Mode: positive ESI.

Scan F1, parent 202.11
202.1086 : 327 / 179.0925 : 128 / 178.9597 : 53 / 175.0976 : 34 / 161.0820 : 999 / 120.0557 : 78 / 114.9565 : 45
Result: C10H13N5O, seen as [M+H-H2O]+. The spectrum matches Zeatin, CC(=CCNc1ncnc2[nH]cnc12)CO (MSI level 2). Compound class: Organoheterocyclic compounds / Imidazopyrimidines. Elutes at 11.0 min.
Fragment ions: 120.0557 C6H6N3+; 161.0820 C8H9N4+; 202.1086 C10H12N5+ precursor

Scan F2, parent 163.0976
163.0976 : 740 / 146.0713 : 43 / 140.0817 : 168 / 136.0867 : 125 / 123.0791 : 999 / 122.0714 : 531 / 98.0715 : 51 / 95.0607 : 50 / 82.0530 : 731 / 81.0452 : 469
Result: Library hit: CCc1noc(C2CN=CNC2)n1; C8H12N4O; [M+H-H2O]+. Class: Organoheterocyclic compounds. Elutes at 10.7 min.
Fragment ions: 81.0452 C4H5N2+; 122.0714 C6H8N3+; 123.0791 C6H9N3+•; 136.0867 C7H10N3+; 163.0976 C8H11N4+ precursor

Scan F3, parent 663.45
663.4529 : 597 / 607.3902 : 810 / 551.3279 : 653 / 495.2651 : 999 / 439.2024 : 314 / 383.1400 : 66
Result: C42H63O4P, seen as [M+H]+. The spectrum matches Tris(2,4-di-tert-butylphenyl)phosphate, CC(C)(C)c1ccc(OP(=O)(Oc2ccc(C(C)(C)C)cc2C(C)(C)C)Oc2ccc(C(C)(C)C)cc2C(C)(C)C)c(C(C)(C)C)c1 (MSI level 2). Stereochemistry is not determined. Compound class: Organic acids and derivatives > Organic phosphoric acids and derivatives. Elutes at 10.9 min.
Fragment ions: 383.1400 C22H24O4P+; 439.2024 C26H32O4P+; 495.2651 C30H40O4P+; 551.3279 C34H48O4P+; 607.3902 C38H56O4P+; 663.4529 C42H64O4P+ precursor

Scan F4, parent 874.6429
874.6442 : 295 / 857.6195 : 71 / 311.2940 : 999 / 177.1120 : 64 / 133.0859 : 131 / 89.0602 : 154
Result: No confident match or formula. Elutes at 8.8 min.

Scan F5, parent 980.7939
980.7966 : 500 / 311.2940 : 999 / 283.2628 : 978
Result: No confident match or formula. Elutes at 10.9 min.

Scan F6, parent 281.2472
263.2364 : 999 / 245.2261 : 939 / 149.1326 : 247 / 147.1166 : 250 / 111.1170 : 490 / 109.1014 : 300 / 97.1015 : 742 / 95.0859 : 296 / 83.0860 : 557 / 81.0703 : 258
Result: [M+H]+ of FA 18:2, C18H32O2; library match, given at the level the spectrum supports. Belongs to fatty acid. Elutes at 8.1 min.
Fragment ions: 81.0703 C6H9+; 83.0860 C6H11+; 95.0859 C7H11+; 97.1015 C7H13+; 109.1014 C8H13+; 111.1170 C8H15+; 147.1166 C11H15+; 149.1326 C11H17+; 245.2261 C18H29+; 263.2364 C18H31O+

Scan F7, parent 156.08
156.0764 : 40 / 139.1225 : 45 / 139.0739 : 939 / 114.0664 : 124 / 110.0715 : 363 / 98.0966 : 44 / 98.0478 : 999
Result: Unknown. Elutes at 9.9 min.

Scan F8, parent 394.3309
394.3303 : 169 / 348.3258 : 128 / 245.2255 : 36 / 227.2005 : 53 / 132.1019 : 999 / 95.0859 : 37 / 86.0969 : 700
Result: FA 18:2 amide of leucine, C24H43NO3, [M+H]+ (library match). (N-acyl amide). Elutes at 8.0 min.
Fragment ions: 86.0969 C5H12N+; 95.0859 C7H11+; 132.1019 C6H14NO2+; 227.2005 C14H27O2+; 245.2255 C18H29+; 348.3258 C23H42NO+; 394.3303 C24H44NO3+ precursor

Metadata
Sample origin: Homo sapiens
MS platform: Q Exactive
Method: Q Exactive
Material: feces
Dataset: AMG SeedGrant
